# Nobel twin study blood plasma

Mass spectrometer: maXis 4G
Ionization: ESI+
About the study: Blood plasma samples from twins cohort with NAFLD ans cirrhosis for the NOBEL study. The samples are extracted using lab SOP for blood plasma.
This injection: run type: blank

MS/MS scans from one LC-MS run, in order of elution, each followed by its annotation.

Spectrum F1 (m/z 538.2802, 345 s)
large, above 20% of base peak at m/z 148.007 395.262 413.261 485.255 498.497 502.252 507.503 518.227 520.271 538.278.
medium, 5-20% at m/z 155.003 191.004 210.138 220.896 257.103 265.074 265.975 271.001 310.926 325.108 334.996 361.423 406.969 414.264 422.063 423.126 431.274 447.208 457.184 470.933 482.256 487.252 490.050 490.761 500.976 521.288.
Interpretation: Composition C26H45NNaO7S+; not identified further. Likely class: Steroids and steroid derivatives.
Fragment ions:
148.007 C4H6NO3S+
155.003 C6H5NO2S+•
257.103 C12H17O6+
265.074 C10H17O6S+
325.108 C14H22NaO5S+
395.262 C23H39O3S+
413.261 C22H39NO4S+•
520.271 C26H43NNaO6S+
538.278 C26H45NNaO7S+ precursor

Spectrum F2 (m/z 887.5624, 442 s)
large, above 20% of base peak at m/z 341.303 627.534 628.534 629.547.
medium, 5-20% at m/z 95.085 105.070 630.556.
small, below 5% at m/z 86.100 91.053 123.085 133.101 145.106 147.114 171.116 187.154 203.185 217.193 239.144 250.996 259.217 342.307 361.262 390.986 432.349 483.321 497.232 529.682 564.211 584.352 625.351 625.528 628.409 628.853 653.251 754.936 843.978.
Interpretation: Ion C47H84O13P+, likely [M+H]+ of C47H83O13P; structure open. Likely class: Glycerophospholipids.
Fragment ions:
95.085 C7H11+
105.070 C8H9+
341.303 C21H41O3+
627.534 C41H71O4+

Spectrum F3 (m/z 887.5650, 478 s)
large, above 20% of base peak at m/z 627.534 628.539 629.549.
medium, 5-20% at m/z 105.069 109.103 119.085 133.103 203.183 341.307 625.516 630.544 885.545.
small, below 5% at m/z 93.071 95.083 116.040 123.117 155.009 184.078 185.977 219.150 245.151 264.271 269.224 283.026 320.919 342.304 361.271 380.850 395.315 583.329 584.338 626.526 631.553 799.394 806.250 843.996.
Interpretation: Ion C47H84O13P+, likely [M+H]+ of C47H83O13P; structure open. Likely class: Glycerophospholipids.
Fragment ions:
105.069 C8H9+
119.085 C9H11+
627.534 C41H71O4+
629.549 C41H73O4+

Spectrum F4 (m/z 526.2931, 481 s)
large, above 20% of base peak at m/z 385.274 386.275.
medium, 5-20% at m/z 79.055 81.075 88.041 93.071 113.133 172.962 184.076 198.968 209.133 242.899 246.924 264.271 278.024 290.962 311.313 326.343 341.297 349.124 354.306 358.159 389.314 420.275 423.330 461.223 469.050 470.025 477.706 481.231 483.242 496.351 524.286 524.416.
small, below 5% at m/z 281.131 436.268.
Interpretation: Ion formula probably C27H45NO7P+. Likely class: Glycerophospholipids.
Fragment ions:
79.055 C6H7+
93.071 C7H9+
113.133 C8H17+
184.076 C12H10NO+
209.133 C16H17+
385.274 C25H37O3+

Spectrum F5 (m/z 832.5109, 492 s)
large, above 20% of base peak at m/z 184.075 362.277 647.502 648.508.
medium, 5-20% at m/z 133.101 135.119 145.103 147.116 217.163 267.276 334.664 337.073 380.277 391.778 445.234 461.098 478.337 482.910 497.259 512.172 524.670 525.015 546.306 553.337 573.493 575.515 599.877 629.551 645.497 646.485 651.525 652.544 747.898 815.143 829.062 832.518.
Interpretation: Level 3: PS 40:8 | C46H74NO10P | [M+H]+.
Fragment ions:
133.101 C10H13+
147.116 C11H15+
445.234 C22H38O7P+
573.493 C40H63NO+•
646.485 C42H64NO4+
652.544 C43H72O4+•
832.518 C46H75NO10P+ precursor
